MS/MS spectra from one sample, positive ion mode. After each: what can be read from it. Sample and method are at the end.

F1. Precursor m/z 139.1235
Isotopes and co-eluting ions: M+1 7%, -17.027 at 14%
83.0606 (5) (C4H7N2+ (loss of C4H8))
96.0682 (2)
98.0968 (1) (C6H12N+ (loss of C2H3N))
109.0759 (1) (C6H9N2+ (loss of C2H6))
110.0842 (10)
139.1234 (100) (C8H15N2+ (precursor))
What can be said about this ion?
The ion is C8H15N2+. Elutes at 8.2 min. CE 30.
Possible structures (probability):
  C4mim, CCCCn1cc[n+](C)c1 as [M]+, p=0.20
  5-butan-2-yl-2-methyl-1H-imidazole, CCC(C)c1cnc(C)[nH]1 as [M+H]+, p=0.09
  5-butan-2-yl-1-methylimidazole, CCC(C)c1cncn1C as [M+H]+, p=0.05
  none of these, p=0.66

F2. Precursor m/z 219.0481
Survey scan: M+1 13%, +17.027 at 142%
77.0390 (6) (C6H5+ phenyl)
82.9451 (57)
90.9769 (16)
95.0495 (69) (C6H7O+)
105.0451 (21)
141.0010 (100) (C6H5O2S+ (*S(=O)(=O)c1ccccc1))
198.0557 (6)
219.0482 (98) (C12H11O2S+ (precursor))
Which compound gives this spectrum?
Best structure, with high confidence: Diphenylsulfone, O=S(=O)(c1ccccc1)c1ccccc1 (C12H10O2S, [M+H]+). Likely class: Benzene and substituted derivatives. Elutes at 8.1 min. CE 30.
Possible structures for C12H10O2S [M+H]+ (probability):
  Diphenylsulfone, O=S(=O)(c1ccccc1)c1ccccc1, p=0.91
  none of these, p=0.09

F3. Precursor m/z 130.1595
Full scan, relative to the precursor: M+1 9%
74.0968 (4) (C4H12N+ (loss of C4H8))
86.0966 (2)
88.1124 (85) (C5H14N+ (loss of C3H6))
130.1595 (100) (C8H20N+ (precursor))
What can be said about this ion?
The ion is C8H20N+. Elutes at 8.2 min. CE 30.

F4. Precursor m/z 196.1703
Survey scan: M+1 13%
81.0699 (1) (C6H9+)
84.0446 (1) (C4H6NO+)
95.0857 (1) (C7H11+)
196.1702 (100) (C12H22NO+ (precursor))
Which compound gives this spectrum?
The ion is C12H22NO+. Elutes at 8.2 min. CE 30.

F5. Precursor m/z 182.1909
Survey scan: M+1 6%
83.0857 (6) (C6H11+ (loss of C6H13N))
100.1125 (11) (C6H14N+ (loss of C6H10))
144.9583 (1)
182.1910 (100) (C12H24N+ (precursor))
What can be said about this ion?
The ion is C12H24N+. Elutes at 8.2 min. CE 30.

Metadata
Organism: Homo sapiens
Mass spectrometer: Thermo Q Exactive Plus Orbitrap
Sample metadata: material: jejunum lumen supernatant; time: time point 2; method: CSH, positive mode; factor: Time point 2
Project: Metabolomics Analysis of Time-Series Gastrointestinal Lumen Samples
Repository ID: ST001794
